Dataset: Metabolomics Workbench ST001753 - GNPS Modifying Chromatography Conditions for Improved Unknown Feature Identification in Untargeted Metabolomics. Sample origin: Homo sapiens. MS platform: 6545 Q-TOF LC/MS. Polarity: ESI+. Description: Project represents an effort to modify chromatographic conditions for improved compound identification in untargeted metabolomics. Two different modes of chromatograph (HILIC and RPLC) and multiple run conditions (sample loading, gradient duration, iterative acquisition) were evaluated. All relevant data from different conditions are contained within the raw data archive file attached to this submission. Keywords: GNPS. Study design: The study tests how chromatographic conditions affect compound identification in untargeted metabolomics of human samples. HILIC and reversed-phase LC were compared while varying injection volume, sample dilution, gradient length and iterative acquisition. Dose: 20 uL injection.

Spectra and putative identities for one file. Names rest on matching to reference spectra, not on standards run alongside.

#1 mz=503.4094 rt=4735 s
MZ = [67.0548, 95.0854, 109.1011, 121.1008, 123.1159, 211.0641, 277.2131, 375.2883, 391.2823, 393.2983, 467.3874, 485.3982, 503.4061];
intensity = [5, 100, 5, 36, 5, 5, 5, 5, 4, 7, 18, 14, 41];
Ion formula C32H55O4+; adduct and structure open. Estimated probability 0.98.
Peak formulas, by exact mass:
  67.0548 C5H7+
  95.0854 C7H11+
  109.1011 C8H13+
  121.1008 C9H13+
  123.1159 C9H15+
  375.2883 C24H39O3+ (loss of C8H16O)
  393.2983 C24H41O4+ (loss of C8H14)
  467.3874 C32H51O2+ (loss of 2 H2O)
  485.3982 C32H53O3+ (loss of H2O)
  503.4061 precursor

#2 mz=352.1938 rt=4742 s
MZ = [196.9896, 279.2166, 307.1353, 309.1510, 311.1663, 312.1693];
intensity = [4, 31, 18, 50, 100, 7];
Unknown.

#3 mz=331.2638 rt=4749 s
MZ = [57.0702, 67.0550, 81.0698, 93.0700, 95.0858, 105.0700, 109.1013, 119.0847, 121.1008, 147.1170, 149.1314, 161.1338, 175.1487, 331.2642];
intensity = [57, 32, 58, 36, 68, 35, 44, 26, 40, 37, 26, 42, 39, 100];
Ion formula C22H35O2+; adduct and structure open. Estimated probability 0.99.
Peak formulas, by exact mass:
  57.0702 C4H9+
  67.0550 C5H7+
  81.0698 C6H9+
  93.0700 C7H9+
  95.0858 C7H11+
  105.0700 C8H9+
  109.1013 C8H13+
  119.0847 C9H11+
  121.1008 C9H13+
  147.1170 C11H15+ (loss of C11H20O2)
  175.1487 C13H19+ (loss of C9H16O2)
  331.2642 precursor

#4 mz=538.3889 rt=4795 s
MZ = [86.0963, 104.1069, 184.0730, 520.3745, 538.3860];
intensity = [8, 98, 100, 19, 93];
Lipid: LPC 19:0 (C27H56NO7P, [M+H]+).
Peak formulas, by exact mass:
  86.0963 C5H12N+
  104.1069 C5H14NO+
  184.0730 C5H15NO4P+
  520.3745 C27H55NO6P+ (loss of H2O)
  538.3860 precursor

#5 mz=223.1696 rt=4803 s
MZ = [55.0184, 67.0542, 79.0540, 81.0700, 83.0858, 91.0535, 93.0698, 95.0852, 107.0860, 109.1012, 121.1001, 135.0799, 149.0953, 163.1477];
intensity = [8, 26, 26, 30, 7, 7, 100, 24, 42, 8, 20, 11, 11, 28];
Ion formula C14H23O2+; adduct and structure open. Estimated probability 1.00.
Peak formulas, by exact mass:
  55.0184 C3H3O+ (loss of C11H20O)
  67.0542 C5H7+ (loss of C9H16O2)
  79.0540 C6H7+ (loss of C8H16O2)
  81.0700 C6H9+ (loss of C8H14O2)
  83.0858 C6H11+ (loss of C8H12O2)
  91.0535 C7H7+ (loss of C7H16O2)
  93.0698 C7H9+ (loss of C7H14O2)
  95.0852 C7H11+ (loss of C7H12O2)
  107.0860 C8H11+ (loss of C6H12O2)
  109.1012 C8H13+ (loss of C6H10O2)
  135.0799 C9H11O+ (loss of C5H12O)
  149.0953 C10H13O+ (loss of C4H10O)
  163.1477 C12H19+ (loss of C2H4O2)

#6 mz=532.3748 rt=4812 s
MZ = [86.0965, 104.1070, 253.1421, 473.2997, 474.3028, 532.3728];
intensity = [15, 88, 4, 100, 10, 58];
Lipid LPC O-18:0 (C26H56NO6P, [M+Na]+), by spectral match. (ether lysophosphatidylcholine).
Peak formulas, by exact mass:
  86.0965 C5H12N+
  104.1070 C5H14NO+
  473.2997 C23H47NaO6P+ (loss of C3H9N)
  532.3728 precursor

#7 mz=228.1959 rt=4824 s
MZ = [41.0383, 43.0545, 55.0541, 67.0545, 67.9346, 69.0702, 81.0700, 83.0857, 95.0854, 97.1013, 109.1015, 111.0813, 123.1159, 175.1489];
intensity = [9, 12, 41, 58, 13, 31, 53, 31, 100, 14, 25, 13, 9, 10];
Ion formula C13H26NO2+; adduct and structure open. Estimated probability 1.00.
Peak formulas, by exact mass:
  41.0383 C3H5+ (loss of C10H21NO2)
  43.0545 C3H7+ (loss of C10H19NO2)
  55.0541 C4H7+ (loss of C9H19NO2)
  67.0545 C5H7+ (loss of C8H19NO2)
  69.0702 C5H9+ (loss of C8H17NO2)
  81.0700 C6H9+ (loss of C7H17NO2)
  83.0857 C6H11+ (loss of C7H15NO2)
  95.0854 C7H11+ (loss of C6H15NO2)
  97.1013 C7H13+ (loss of C6H13NO2)
  109.1015 C8H13+ (loss of C5H13NO2)
  111.0813 C7H11O+ (loss of C6H15NO)
  123.1159 C9H15+ (loss of C4H11NO2)
  175.1489 C13H19+ (loss of 2 H2O + NH3)

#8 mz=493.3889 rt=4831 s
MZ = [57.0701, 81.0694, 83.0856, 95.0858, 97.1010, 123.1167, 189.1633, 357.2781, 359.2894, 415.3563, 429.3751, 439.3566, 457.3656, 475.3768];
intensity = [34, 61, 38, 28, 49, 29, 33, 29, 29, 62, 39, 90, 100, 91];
Ion formula C30H53O5+; adduct and structure open. Estimated probability 0.96.
Peak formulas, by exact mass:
  57.0701 C4H9+
  81.0694 C6H9+
  83.0856 C6H11+
  95.0858 C7H11+
  97.1010 C7H13+
  123.1167 C9H15+
  189.1633 C14H21+
  415.3563 C28H47O2+ (loss of C2H6O3)
  439.3566 C30H47O2+ (loss of 3 H2O)
  457.3656 C30H49O3+ (loss of 2 H2O)
  475.3768 C30H51O4+ (loss of H2O)

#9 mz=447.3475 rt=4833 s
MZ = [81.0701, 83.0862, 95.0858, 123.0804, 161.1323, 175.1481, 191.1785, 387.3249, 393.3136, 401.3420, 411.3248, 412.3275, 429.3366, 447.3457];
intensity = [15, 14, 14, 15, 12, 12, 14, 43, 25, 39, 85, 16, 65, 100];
Ion formula C28H47O4+; adduct and structure open. Estimated probability 0.97.
Peak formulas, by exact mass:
  81.0701 C6H9+
  83.0862 C6H11+
  95.0858 C7H11+
  123.0804 C8H11O+
  161.1323 C12H17+
  175.1481 C13H19+
  191.1785 C14H23+
  387.3249 C26H43O2+ (loss of C2H4O2)
  393.3136 C28H41O+ (loss of 3 H2O)
  401.3420 C27H45O2+ (loss of CH2O2)
  411.3248 C28H43O2+ (loss of 2 H2O)
  429.3366 C28H45O3+ (loss of H2O)
  447.3457 precursor

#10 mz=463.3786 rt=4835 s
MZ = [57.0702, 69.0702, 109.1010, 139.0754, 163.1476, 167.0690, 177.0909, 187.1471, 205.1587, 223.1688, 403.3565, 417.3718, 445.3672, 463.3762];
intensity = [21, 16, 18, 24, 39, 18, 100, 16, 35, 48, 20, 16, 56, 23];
Ion formula C29H51O4+; adduct and structure open. Estimated probability 0.92.
Peak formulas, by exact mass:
  57.0702 C4H9+
  69.0702 C5H9+
  109.1010 C8H13+
  139.0754 C8H11O2+
  163.1476 C12H19+
  177.0909 C11H13O2+
  187.1471 C14H19+
  205.1587 C14H21O+
  223.1688 C14H23O2+
  403.3565 C27H47O2+ (loss of C2H4O2)
  417.3718 C28H49O2+ (loss of CH2O2)
  445.3672 C29H49O3+ (loss of H2O)
  463.3762 precursor

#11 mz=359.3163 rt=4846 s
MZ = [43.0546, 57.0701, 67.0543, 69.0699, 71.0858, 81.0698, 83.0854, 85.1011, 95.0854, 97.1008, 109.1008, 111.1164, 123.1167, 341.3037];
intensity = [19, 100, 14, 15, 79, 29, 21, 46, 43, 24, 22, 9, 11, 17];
C21H42O4, seen as [M+H]+: MG 18:0. Compound class: monoacylglycerol.
Peak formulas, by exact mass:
  57.0701 C4H9+
  67.0543 C5H7+
  69.0699 C5H9+
  71.0858 C5H11+
  81.0698 C6H9+
  83.0854 C6H11+
  85.1011 C6H13+
  95.0854 C7H11+
  97.1008 C7H13+
  109.1008 C8H13+
  111.1164 C8H15+
  123.1167 C9H15+
  341.3037 C21H41O3+ (loss of H2O)

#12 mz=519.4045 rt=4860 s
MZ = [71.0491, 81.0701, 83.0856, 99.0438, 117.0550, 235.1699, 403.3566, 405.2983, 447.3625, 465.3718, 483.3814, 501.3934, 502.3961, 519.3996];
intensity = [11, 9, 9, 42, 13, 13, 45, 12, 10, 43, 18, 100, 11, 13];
Ion formula C32H55O5+; adduct and structure open. Estimated probability 0.96.
Peak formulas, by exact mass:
  71.0491 C4H7O+
  81.0701 C6H9+
  83.0856 C6H11+
  99.0438 C5H7O2+
  117.0550 C5H9O3+
  235.1699 C15H23O2+
  403.3566 C27H47O2+ (loss of C5H8O3)
  405.2983 C25H41O4+ (loss of C7H14O)
  447.3625 C32H47O+ (loss of H8O4)
  465.3718 C32H49O2+ (loss of 3 H2O)
  483.3814 C32H51O3+ (loss of 2 H2O)
  501.3934 C32H53O4+ (loss of H2O)
  519.3996 precursor

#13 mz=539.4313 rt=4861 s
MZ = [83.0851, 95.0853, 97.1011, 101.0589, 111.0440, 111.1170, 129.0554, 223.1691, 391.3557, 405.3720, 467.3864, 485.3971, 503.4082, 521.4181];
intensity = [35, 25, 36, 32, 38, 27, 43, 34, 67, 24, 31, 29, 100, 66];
Best ion formula, uncertain: C32H59O6+. Estimated probability 0.75.
Peak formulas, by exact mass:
  83.0851 C6H11+
  95.0853 C7H11+
  97.1011 C7H13+
  101.0589 C5H9O2+
  111.0440 C6H7O2+
  111.1170 C8H15+
  129.0554 C6H9O3+
  223.1691 C14H23O2+
  391.3557 C26H47O2+ (loss of C6H12O4)
  405.3720 C27H49O2+ (loss of C5H10O4)
  467.3864 C32H51O2+ (loss of H8O4)
  485.3971 C32H53O3+ (loss of 3 H2O)
  503.4082 C32H55O4+ (loss of 2 H2O)
  521.4181 C32H57O5+ (loss of H2O)

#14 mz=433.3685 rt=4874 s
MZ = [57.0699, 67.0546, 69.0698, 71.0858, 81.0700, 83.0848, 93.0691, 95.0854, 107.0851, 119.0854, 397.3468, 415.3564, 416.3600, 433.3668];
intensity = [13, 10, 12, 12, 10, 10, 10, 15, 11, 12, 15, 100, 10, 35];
Ion formula C28H49O3+; adduct and structure open. Estimated probability 0.99.
Peak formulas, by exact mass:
  57.0699 C4H9+
  67.0546 C5H7+
  69.0698 C5H9+
  71.0858 C5H11+
  81.0700 C6H9+
  83.0848 C6H11+
  93.0691 C7H9+
  95.0854 C7H11+
  107.0851 C8H11+
  119.0854 C9H11+
  397.3468 C28H45O+ (loss of 2 H2O)
  415.3564 C28H47O2+ (loss of H2O)
  433.3668 precursor

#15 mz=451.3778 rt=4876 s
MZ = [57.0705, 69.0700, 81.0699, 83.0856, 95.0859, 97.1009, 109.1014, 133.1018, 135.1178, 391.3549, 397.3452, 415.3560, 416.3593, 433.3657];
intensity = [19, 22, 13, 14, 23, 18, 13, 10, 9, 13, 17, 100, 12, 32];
Ion formula C28H51O4+; adduct and structure open. Estimated probability 0.97.
Peak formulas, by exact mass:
  57.0705 C4H9+
  69.0700 C5H9+
  81.0699 C6H9+
  83.0856 C6H11+
  95.0859 C7H11+
  97.1009 C7H13+
  109.1014 C8H13+
  133.1018 C10H13+
  397.3452 C28H45O+ (loss of 3 H2O)
  415.3560 C28H47O2+ (loss of 2 H2O)
  433.3657 C28H49O3+ (loss of H2O)

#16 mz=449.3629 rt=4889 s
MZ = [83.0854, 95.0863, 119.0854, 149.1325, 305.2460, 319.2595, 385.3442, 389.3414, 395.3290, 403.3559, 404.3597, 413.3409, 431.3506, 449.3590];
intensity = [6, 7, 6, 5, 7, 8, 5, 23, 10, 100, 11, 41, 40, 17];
Ion formula C28H49O4+; adduct and structure open. Estimated probability 0.96.
Peak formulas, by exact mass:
  83.0854 C6H11+
  95.0863 C7H11+
  119.0854 C9H11+
  149.1325 C11H17+
  389.3414 C26H45O2+ (loss of C2H4O2)
  403.3559 C27H47O2+ (loss of CH2O2)
  413.3409 C28H45O2+ (loss of 2 H2O)
  431.3506 C28H47O3+ (loss of H2O)
  449.3590 precursor

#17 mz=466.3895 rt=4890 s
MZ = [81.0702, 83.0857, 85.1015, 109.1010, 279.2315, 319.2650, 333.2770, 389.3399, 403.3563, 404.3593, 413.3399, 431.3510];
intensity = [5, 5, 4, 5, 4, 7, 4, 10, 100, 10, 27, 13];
Ion formula C28H52NO4+; adduct and structure open. Estimated probability 1.00.
Peak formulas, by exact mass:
  81.0702 C6H9+
  83.0857 C6H11+
  85.1015 C6H13+
  109.1010 C8H13+
  279.2315 C18H31O2+ (loss of C10H21NO2)
  389.3399 C26H45O2+ (loss of C2H7NO2)
  403.3563 C27H47O2+ (loss of CH5NO2)
  413.3399 C28H45O2+ (loss of 2 H2O + NH3)
  431.3510 C28H47O3+ (loss of H2O + NH3)

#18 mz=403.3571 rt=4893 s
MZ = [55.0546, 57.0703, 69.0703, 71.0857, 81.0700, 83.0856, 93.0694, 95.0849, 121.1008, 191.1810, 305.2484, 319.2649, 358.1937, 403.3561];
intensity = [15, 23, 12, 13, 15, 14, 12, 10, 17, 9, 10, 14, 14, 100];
Ion formula C27H47O2+; adduct and structure open. Estimated probability 0.97. Possibly an in-source product of 16.
Peak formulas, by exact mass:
  55.0546 C4H7+
  57.0703 C4H9+
  69.0703 C5H9+
  71.0857 C5H11+
  81.0700 C6H9+
  83.0856 C6H11+
  93.0694 C7H9+
  95.0849 C7H11+
  121.1008 C9H13+
  305.2484 C20H33O2+ (loss of C7H14)
  403.3561 precursor

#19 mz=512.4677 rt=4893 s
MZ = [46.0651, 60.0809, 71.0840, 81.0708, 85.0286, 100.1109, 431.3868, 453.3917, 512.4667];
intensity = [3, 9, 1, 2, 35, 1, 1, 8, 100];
acylcarnitine; CAR 24:0; C31H61NO4; [M+H]+.
Peak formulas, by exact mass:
  46.0651 C2H8N+
  60.0809 C3H10N+
  81.0708 C6H9+
  85.0286 C4H5O2+
  431.3868 C29H51O2+ (loss of C2H11NO2)
  512.4667 precursor

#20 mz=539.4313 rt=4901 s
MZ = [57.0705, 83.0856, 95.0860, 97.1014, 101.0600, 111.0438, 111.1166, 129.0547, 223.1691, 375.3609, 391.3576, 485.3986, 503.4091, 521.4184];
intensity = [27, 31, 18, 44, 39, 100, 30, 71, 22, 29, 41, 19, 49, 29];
C32H59O6+ fits the precursor and fragments; [M+H]+ of C32H58O6. Structure not assigned.
Peak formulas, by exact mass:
  57.0705 C4H9+
  83.0856 C6H11+
  95.0860 C7H11+
  97.1014 C7H13+
  101.0600 C5H9O2+
  111.0438 C6H7O2+
  111.1166 C8H15+
  129.0547 C6H9O3+
  223.1691 C14H23O2+
  375.3609 C26H47O+ (loss of C6H12O5)
  391.3576 C26H47O2+ (loss of C6H12O4)
  485.3986 C32H53O3+ (loss of 3 H2O)
  503.4091 C32H55O4+ (loss of 2 H2O)
  521.4184 C32H57O5+ (loss of H2O)

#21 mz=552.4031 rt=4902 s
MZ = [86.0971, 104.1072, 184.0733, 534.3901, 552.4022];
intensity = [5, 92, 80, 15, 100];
Level 3: LPC 20:0 | C28H58NO7P | [M+H]+.
Peak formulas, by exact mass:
  86.0971 C5H12N+
  104.1072 C5H14NO+
  184.0733 C5H15NO4P+
  534.3901 C28H57NO6P+ (loss of H2O)
  552.4022 precursor

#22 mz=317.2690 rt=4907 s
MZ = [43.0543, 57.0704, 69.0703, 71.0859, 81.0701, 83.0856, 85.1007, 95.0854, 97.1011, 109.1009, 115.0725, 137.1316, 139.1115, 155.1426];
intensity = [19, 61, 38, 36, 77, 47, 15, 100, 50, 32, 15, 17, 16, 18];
Tentative: 9,10-Dihydroxystearic acid (C18H36O4, [M+H]+), CCCCCCCCC(O)C(O)CCCCCCCC(=O)O, or a close isomer. Chain, branch and double-bond positions are not determined. Belongs to Lipids and lipid-like molecules / Fatty Acyls.
Peak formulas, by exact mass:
  57.0704 C4H9+
  69.0703 C5H9+
  71.0859 C5H11+
  81.0701 C6H9+
  83.0856 C6H11+
  95.0854 C7H11+
  97.1011 C7H13+
  109.1009 C8H13+

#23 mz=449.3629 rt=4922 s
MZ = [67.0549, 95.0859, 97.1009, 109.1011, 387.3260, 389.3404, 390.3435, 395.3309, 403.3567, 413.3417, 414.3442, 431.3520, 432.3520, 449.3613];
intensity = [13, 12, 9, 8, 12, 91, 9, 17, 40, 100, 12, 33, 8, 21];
Ion formula C28H49O4+; adduct and structure open. Estimated probability 0.97.
Peak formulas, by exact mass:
  67.0549 C5H7+
  95.0859 C7H11+
  97.1009 C7H13+
  109.1011 C8H13+
  387.3260 C26H43O2+ (loss of C2H6O2)
  389.3404 C26H45O2+ (loss of C2H4O2)
  395.3309 C28H43O+ (loss of 3 H2O)
  403.3567 C27H47O2+ (loss of CH2O2)
  413.3417 C28H45O2+ (loss of 2 H2O)
  431.3520 C28H47O3+ (loss of H2O)
  449.3613 precursor

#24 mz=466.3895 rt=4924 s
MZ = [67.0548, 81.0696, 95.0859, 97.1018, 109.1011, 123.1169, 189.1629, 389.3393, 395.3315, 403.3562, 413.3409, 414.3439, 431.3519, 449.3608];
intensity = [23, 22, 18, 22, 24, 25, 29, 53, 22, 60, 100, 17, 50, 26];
Likely formula C28H48O4 ([M+NH4]+, ion C28H52NO4+). Estimated probability 0.94.
Peak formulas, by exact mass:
  67.0548 C5H7+
  81.0696 C6H9+
  95.0859 C7H11+
  97.1018 C7H13+
  109.1011 C8H13+
  123.1169 C9H15+
  189.1629 C14H21+
  395.3315 C28H43O+ (loss of H9NO3)
  403.3562 C27H47O2+ (loss of CH5NO2)
  413.3409 C28H45O2+ (loss of 2 H2O + NH3)
  431.3519 C28H47O3+ (loss of H2O + NH3)
  449.3608 C28H49O4+ (loss of NH3)

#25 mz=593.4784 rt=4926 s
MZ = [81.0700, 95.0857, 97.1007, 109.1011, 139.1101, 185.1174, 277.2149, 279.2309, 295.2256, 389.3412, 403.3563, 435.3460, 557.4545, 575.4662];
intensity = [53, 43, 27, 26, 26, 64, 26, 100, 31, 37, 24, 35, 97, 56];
Ion formula C36H65O6+; adduct and structure open. Estimated probability 0.97.
Peak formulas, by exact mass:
  81.0700 C6H9+
  95.0857 C7H11+
  97.1007 C7H13+
  109.1011 C8H13+
  185.1174 C10H17O3+
  279.2309 C18H31O2+
  295.2256 C18H31O3+
  389.3412 C26H45O2+
  403.3563 C27H47O2+ (loss of C9H18O4)
  435.3460 C27H47O4+ (loss of C9H18O2)
  557.4545 C36H61O4+ (loss of 2 H2O)
  575.4662 C36H63O5+ (loss of H2O)

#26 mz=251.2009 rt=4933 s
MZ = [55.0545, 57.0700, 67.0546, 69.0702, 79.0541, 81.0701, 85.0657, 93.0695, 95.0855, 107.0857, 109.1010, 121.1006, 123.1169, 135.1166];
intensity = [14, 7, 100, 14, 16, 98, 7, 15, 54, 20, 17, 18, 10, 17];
Ion formula C16H27O2+; adduct and structure open. Class: Fatty Acyls. Estimated probability 1.00.
Peak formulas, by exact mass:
  55.0545 C4H7+ (loss of C12H20O2)
  57.0700 C4H9+ (loss of C12H18O2)
  67.0546 C5H7+ (loss of C11H20O2)
  69.0702 C5H9+ (loss of C11H18O2)
  79.0541 C6H7+ (loss of C10H20O2)
  81.0701 C6H9+ (loss of C10H18O2)
  85.0657 C5H9O+ (loss of C11H18O)
  93.0695 C7H9+ (loss of C9H18O2)
  95.0855 C7H11+ (loss of C9H16O2)
  107.0857 C8H11+ (loss of C8H16O2)
  109.1010 C8H13+ (loss of C8H14O2)
  121.1006 C9H13+ (loss of C7H14O2)
  123.1169 C9H15+ (loss of C7H12O2)
  135.1166 C10H15+ (loss of C6H12O2)

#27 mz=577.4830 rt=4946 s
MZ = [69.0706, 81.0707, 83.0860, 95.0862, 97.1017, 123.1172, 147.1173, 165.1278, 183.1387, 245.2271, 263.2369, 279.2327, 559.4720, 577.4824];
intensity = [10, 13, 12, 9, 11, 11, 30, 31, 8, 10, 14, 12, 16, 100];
Best ion formula, uncertain: C36H65O5+. Estimated probability 0.65.
Peak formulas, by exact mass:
  69.0706 C5H9+
  81.0707 C6H9+
  83.0860 C6H11+
  95.0862 C7H11+
  97.1017 C7H13+
  123.1172 C9H15+
  147.1173 C11H15+
  165.1278 C11H17O+
  183.1387 C11H19O2+
  245.2271 C18H29+
  263.2369 C18H31O+
  279.2327 C18H31O2+
  559.4720 C36H63O4+ (loss of H2O)
  577.4824 precursor

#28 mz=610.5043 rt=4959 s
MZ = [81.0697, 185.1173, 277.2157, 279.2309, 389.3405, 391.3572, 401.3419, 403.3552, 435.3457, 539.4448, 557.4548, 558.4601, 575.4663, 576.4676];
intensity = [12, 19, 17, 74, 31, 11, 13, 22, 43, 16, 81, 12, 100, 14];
Likely formula C36H64O6 ([M+NH4]+, ion C36H68NO6+). Estimated probability 0.97.
Peak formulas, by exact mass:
  81.0697 C6H9+
  185.1173 C10H17O3+
  277.2157 C18H29O2+
  279.2309 C18H31O2+
  389.3405 C26H45O2+
  391.3572 C26H47O2+
  435.3457 C27H47O4+ (loss of C9H21NO2)
  539.4448 C36H59O3+ (loss of H9NO3)
  557.4548 C36H61O4+ (loss of 2 H2O + NH3)
  575.4663 C36H63O5+ (loss of H2O + NH3)

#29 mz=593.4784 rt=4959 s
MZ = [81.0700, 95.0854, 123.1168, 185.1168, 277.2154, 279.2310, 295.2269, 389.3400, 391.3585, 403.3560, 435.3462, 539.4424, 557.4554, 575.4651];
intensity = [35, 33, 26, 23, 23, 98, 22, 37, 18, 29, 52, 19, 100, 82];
Best ion formula, uncertain: C36H65O6+. Estimated probability 0.74.
Peak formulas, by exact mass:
  81.0700 C6H9+
  95.0854 C7H11+
  123.1168 C9H15+
  185.1168 C10H17O3+
  277.2154 C18H29O2+
  279.2310 C18H31O2+
  295.2269 C18H31O3+
  389.3400 C26H45O2+
  403.3560 C27H47O2+ (loss of C9H18O4)
  435.3462 C27H47O4+ (loss of C9H18O2)
  557.4554 C36H61O4+ (loss of 2 H2O)
  575.4651 C36H63O5+ (loss of H2O)

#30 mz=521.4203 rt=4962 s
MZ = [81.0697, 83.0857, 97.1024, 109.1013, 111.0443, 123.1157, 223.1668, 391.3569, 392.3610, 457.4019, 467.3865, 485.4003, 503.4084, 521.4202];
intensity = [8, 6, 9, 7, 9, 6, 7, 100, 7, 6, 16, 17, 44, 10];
Level 4: C32H57O5+.
Peak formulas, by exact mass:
  81.0697 C6H9+
  83.0857 C6H11+
  109.1013 C8H13+
  111.0443 C6H7O2+
  391.3569 C26H47O2+ (loss of C6H10O3)
  467.3865 C32H51O2+ (loss of 3 H2O)
  485.4003 C32H53O3+ (loss of 2 H2O)
  503.4084 C32H55O4+ (loss of H2O)
  521.4202 precursor

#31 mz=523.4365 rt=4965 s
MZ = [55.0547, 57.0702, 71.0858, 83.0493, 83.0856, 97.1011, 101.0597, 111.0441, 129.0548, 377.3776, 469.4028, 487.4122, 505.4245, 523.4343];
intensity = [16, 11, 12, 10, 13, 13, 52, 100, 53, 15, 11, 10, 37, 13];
Best ion formula, uncertain: C32H59O5+. Estimated probability 0.69.
Peak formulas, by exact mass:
  55.0547 C4H7+
  57.0702 C4H9+
  71.0858 C5H11+
  83.0493 C5H7O+
  83.0856 C6H11+
  97.1011 C7H13+
  101.0597 C5H9O2+
  111.0441 C6H7O2+
  129.0548 C6H9O3+
  377.3776 C26H49O+ (loss of C6H10O4)
  469.4028 C32H53O2+ (loss of 3 H2O)
  505.4245 C32H57O4+ (loss of H2O)
  523.4343 precursor

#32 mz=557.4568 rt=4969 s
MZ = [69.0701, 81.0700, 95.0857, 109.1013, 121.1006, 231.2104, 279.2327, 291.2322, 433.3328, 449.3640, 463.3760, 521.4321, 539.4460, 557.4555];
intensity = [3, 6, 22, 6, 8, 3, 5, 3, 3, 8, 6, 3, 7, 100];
Best ion formula, uncertain: C36H61O4+. Estimated probability 0.89.
Peak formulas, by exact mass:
  69.0701 C5H9+
  81.0700 C6H9+
  95.0857 C7H11+
  109.1013 C8H13+
  121.1006 C9H13+
  231.2104 C17H27+
  279.2327 C18H31O2+
  291.2322 C19H31O2+
  449.3640 C28H49O4+ (loss of C8H12)
  539.4460 C36H59O3+ (loss of H2O)
  557.4555 precursor

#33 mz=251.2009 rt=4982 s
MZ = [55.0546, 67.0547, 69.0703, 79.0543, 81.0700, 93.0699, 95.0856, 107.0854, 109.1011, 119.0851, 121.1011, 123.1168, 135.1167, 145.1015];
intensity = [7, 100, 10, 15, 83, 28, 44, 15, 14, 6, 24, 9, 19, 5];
Ion formula C16H27O2+; adduct and structure open. Class: Fatty Acyls. Estimated probability 1.00.
Peak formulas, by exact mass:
  55.0546 C4H7+ (loss of C12H20O2)
  67.0547 C5H7+ (loss of C11H20O2)
  69.0703 C5H9+ (loss of C11H18O2)
  79.0543 C6H7+ (loss of C10H20O2)
  81.0700 C6H9+ (loss of C10H18O2)
  93.0699 C7H9+ (loss of C9H18O2)
  95.0856 C7H11+ (loss of C9H16O2)
  107.0854 C8H11+ (loss of C8H16O2)
  109.1011 C8H13+ (loss of C8H14O2)
  119.0851 C9H11+ (loss of C7H16O2)
  121.1011 C9H13+ (loss of C7H14O2)
  123.1168 C9H15+ (loss of C7H12O2)
  135.1167 C10H15+ (loss of C6H12O2)
